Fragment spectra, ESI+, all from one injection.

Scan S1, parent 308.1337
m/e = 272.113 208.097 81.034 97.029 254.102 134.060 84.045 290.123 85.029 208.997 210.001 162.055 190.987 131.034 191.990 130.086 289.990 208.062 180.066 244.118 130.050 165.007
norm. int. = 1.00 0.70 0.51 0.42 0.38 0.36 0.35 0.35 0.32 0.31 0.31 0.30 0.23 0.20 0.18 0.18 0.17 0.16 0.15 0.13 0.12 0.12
label = [C12H18NO6+ loss of 2 H2O] [C11H14NO3+] [C5H5O+] [C5H5O2+] [C12H16NO5+ loss of 3 H2O] [C8H8NO+] [C4H6NO+] [C12H20NO7+ loss of H2O] [C4H5O2+] - - [C9H8NO2+] - [C5H7O4+] [C5H4O8+•] [C6H12NO2+] - - [C9H10NO3+] [C11H18NO5+ loss of CH2O2 + H2O] [C5H8NO3+] -
Identity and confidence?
Tentative composition C12H22NO8+. This ion alone may not settle the call. (p = 0.58). Eluted at 2.5 min.

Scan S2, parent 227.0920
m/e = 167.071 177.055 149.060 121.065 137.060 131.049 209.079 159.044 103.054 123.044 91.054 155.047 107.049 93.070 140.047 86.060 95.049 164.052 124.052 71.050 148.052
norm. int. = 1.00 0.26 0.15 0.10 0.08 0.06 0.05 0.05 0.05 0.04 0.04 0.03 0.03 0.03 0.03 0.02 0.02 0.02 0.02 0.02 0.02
label = [C9H11O3+ loss of C2H4O2] [C10H9O3+ loss of CH6O2] [C9H9O2+ loss of C2H6O3] [C8H9O+] [C8H9O2+ loss of C3H6O3] [C9H7O+ loss of C2H8O4] - [C10H7O2+ loss of CH8O3] [C8H7+] - - - - - - - - - - - -
What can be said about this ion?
Ion C11H15O5+, likely [M+H]+ of C11H14O5; structure open. (p = 0.96). Eluted at 2.5 min.

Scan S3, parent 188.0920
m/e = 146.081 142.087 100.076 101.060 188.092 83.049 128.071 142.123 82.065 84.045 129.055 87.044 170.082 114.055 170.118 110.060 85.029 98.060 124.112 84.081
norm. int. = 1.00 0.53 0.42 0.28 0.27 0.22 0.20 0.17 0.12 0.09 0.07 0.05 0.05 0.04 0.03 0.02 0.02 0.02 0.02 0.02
label = [C6H12NO3+ loss of C2H2O] [C7H12NO2+ loss of CH2O2] [C5H10NO+ loss of C3H4O3] [C5H9O2+ loss of C3H5NO2] [C8H14NO4+ (precursor)] [C5H7O+] [C6H10NO2+ loss of C2H4O2] - [C5H8N+] [C4H6NO+] [C6H9O3+ loss of C2H5NO] [C4H7O2+] [C8H12NO3+ loss of H2O] - - - - - - -
Best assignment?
Composition C8H14NO4+; not identified further. (p = 1.00). Eluted at 2.3 min.

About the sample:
Study organism: Solanum lycopersicum
Mass spectrometer: Q Exactive
Sample: method: Scherzo column, positive ESI, Q Exactive; material: soil; extract: methanol-water (1:1)
Study: Tomato Endophyte Positive Mode
